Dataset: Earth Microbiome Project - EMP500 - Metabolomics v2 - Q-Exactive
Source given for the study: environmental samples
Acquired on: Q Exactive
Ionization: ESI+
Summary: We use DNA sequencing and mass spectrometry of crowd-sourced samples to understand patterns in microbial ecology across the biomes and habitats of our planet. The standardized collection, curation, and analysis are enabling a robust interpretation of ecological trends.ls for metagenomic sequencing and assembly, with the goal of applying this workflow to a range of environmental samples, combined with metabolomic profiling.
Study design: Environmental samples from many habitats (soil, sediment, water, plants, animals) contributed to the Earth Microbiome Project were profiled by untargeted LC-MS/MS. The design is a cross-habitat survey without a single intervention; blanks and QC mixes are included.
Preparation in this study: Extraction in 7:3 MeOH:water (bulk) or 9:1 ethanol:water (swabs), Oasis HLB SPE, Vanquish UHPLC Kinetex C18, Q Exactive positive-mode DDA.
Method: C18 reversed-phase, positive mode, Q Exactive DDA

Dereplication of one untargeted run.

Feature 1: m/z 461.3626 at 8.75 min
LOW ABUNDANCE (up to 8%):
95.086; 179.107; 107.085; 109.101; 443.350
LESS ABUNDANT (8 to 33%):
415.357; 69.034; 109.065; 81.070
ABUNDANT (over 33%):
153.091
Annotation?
Ion formula C29H49O4+; adduct and structure open. Confidence 0.99.
Peak assignments: 69.034: C4H5O+; 81.070: C6H9+; 95.086: C7H11+; 107.085: C8H11+; 109.065: C7H9O+; 109.101: C8H13+; 153.091: C9H13O2+; 179.107: C11H15O2+; 415.357: C28H47O2+ loss of CH2O2

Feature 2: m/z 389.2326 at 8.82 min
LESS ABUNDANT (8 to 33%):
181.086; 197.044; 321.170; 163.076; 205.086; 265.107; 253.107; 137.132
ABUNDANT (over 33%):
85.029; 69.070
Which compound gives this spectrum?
Ion formula C23H33O5+; adduct and structure open. Confidence 0.99.
Peak assignments: 69.070: C5H9+; 85.029: C4H5O2+; 137.132: C10H17+; 163.076: C10H11O2+; 181.086: C10H13O3+; 197.044: C9H9O5+ loss of C14H24; 205.086: C12H13O3+ loss of C11H20O2; 253.107: C13H17O5+ loss of C10H16; 265.107: C14H17O5+ loss of C9H16; 321.170: C18H25O5+ loss of C5H8

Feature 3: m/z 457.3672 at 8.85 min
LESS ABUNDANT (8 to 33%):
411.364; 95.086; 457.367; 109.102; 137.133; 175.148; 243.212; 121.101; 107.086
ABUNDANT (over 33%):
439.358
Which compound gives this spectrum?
Ion C30H49O3+, likely [M+H]+ of C30H48O3; structure open. Confidence 0.94.
Peak assignments: 95.086: C7H11+; 107.086: C8H11+; 109.102: C8H13+; 137.133: C10H17+; 175.148: C13H19+; 243.212: C18H27+; 439.358: C30H47O2+ loss of H2O; 457.367: C30H49O3+ (precursor)

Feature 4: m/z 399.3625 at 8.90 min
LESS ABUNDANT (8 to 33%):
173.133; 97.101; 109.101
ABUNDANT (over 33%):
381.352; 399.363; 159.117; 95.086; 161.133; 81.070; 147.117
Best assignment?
Ion formula C28H47O+; adduct and structure open. Likely class: Steroids and steroid derivatives. Confidence 1.00.
Peak assignments: 81.070: C6H9+; 95.086: C7H11+; 97.101: C7H13+; 109.101: C8H13+; 147.117: C11H15+; 159.117: C12H15+; 161.133: C12H17+; 173.133: C13H17+; 381.352: C28H45+ loss of H2O; 399.363: C28H47O+ (precursor)

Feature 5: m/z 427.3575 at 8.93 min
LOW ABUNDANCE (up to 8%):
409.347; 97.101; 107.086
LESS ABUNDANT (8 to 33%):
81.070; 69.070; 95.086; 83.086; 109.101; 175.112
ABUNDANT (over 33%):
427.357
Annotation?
Ion C29H47O2+, likely [M+H]+ of C29H46O2; structure open. Likely class: Steroids and steroid derivatives. Confidence 0.91.
Peak assignments: 69.070: C5H9+; 81.070: C6H9+; 83.086: C6H11+; 95.086: C7H11+; 97.101: C7H13+; 107.086: C8H11+; 109.101: C8H13+; 175.112: C12H15O+; 409.347: C29H45O+ loss of H2O; 427.357: C29H47O2+ (precursor)

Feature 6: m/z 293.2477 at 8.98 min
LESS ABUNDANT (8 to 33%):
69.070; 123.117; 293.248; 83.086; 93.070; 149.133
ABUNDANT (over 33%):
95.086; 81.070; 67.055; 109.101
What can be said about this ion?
Ion formula C19H33O2+; adduct and structure open. Likely class: Fatty Acyls. Confidence 1.00.
Peak assignments: 67.055: C5H7+; 69.070: C5H9+; 81.070: C6H9+; 83.086: C6H11+; 93.070: C7H9+; 95.086: C7H11+ loss of C12H22O2; 109.101: C8H13+ loss of C11H20O2; 123.117: C9H15+ loss of C10H18O2; 149.133: C11H17+ loss of C8H16O2; 293.248: C19H33O2+ (precursor)

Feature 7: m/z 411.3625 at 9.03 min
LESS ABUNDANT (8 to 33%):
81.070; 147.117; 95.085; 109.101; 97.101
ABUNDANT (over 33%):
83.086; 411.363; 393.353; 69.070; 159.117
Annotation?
Ion formula C29H47O+; adduct and structure open. Likely class: Steroids and steroid derivatives. Confidence 1.00.
Peak assignments: 69.070: C5H9+; 81.070: C6H9+; 83.086: C6H11+; 95.085: C7H11+; 97.101: C7H13+; 109.101: C8H13+; 147.117: C11H15+; 159.117: C12H15+; 393.353: C29H45+ loss of H2O; 411.363: C29H47O+ (precursor)

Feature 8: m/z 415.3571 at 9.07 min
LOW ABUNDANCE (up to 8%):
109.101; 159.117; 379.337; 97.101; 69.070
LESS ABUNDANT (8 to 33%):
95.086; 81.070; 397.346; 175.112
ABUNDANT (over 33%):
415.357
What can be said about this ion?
Ion C28H47O2+, likely [M+H]+ of C28H46O2; structure open. Likely class: Steroids and steroid derivatives. Confidence 0.85.
Peak assignments: 69.070: C5H9+; 81.070: C6H9+; 95.086: C7H11+; 97.101: C7H13+; 109.101: C8H13+; 159.117: C12H15+; 175.112: C12H15O+; 379.337: C28H43+ loss of 2 H2O; 397.346: C28H45O+ loss of H2O; 415.357: C28H47O2+ (precursor)
Ranked candidates for C28H46O2 [M+H]+: 7-Ketocampesterol, CC(C)C(C)CCC(C)C1CCC2C3C(=O)C=C4CC(O)CCC4(C)C3CCC12C 12%; CC(C)C(C)CCC(C)C1CCC2C3C(C=O)=C4CC(O)CCC4(C)C3CCC12C 10%; 5a-Campestan-3,6-dion, CC(C)C(C)CCC(C)C1CCC2C3CC(=O)C4CC(=O)CCC4(C)C3CCC12C 4%; CCC(CCCC1CCC2C3C(=O)C=C4CC(O)CCC4(C)C3CCC12C)C(C)C 4%; CC(CCCC(C)(C)C)C1CCC2C3C(=O)C=C4CC(O)CCC4(C)C3CCC12C 3%; none of these 67%

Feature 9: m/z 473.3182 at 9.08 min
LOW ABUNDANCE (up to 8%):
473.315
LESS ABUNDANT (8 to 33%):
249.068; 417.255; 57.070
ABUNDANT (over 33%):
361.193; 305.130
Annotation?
Ion C29H46O3P+, likely [M+H]+ of C29H45O3P; structure open. Likely class: Benzene and substituted derivatives. Confidence 0.92.
Peak assignments: 57.070: C4H9+; 249.068: C13H14O3P+; 305.130: C17H22O3P+ loss of C12H24; 361.193: C21H30O3P+ loss of C8H16; 417.255: C25H38O3P+ loss of C4H8; 473.315: C29H46O3P+ (precursor)
Ranked candidates for C29H45O3P [M+H]+: CC(C)(C)c1ccc(OP(C)(=O)Oc2ccc(C(C)(C)C)cc2C(C)(C)C)c(C(C)(C)C)c1 25%; bis(2,4-ditert-butylphenyl) methyl phosphite, COP(Oc1ccc(C(C)(C)C)cc1C(C)(C)C)Oc1ccc(C(C)(C)C)cc1C(C)(C)C 14%; Cc1cc(C(C)(C)C)c(OP(O)Oc2ccc(C(C)(C)C)cc2C(C)(C)C)c(C(C)(C)C)c1 11%; none of these 50%

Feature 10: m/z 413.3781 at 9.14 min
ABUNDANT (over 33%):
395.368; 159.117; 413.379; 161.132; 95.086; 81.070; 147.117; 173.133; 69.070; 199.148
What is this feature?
Ion formula C29H49O+; adduct and structure open. Likely class: Steroids and steroid derivatives. Confidence 1.00.
Peak assignments: 69.070: C5H9+; 81.070: C6H9+; 95.086: C7H11+; 147.117: C11H15+; 159.117: C12H15+; 161.132: C12H17+; 173.133: C13H17+; 199.148: C15H19+; 395.368: C29H47+ loss of H2O; 413.379: C29H49O+ (precursor)

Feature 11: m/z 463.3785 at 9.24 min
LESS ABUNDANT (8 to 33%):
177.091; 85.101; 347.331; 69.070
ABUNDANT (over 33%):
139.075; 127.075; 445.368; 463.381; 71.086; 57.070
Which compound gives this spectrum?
Ion formula C29H51O4+; adduct and structure open. Confidence 0.98.
Peak assignments: 57.070: C4H9+; 69.070: C5H9+; 71.086: C5H11+; 85.101: C6H13+; 127.075: C7H11O2+; 139.075: C8H11O2+; 177.091: C11H13O2+; 347.331: C24H43O+ loss of C5H8O3; 445.368: C29H49O3+ loss of H2O; 463.381: C29H51O4+ (precursor)

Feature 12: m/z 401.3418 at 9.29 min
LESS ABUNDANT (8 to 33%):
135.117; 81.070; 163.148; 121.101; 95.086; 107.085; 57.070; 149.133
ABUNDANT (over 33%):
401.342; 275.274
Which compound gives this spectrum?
Ion formula C27H45O2+; adduct and structure open. Confidence 1.00.
Peak assignments: 57.070: C4H9+; 81.070: C6H9+; 95.086: C7H11+; 107.085: C8H11+; 149.133: C11H17+; 163.148: C12H19+; 275.274: C20H35+ loss of C7H10O2; 401.342: C27H45O2+ (precursor)
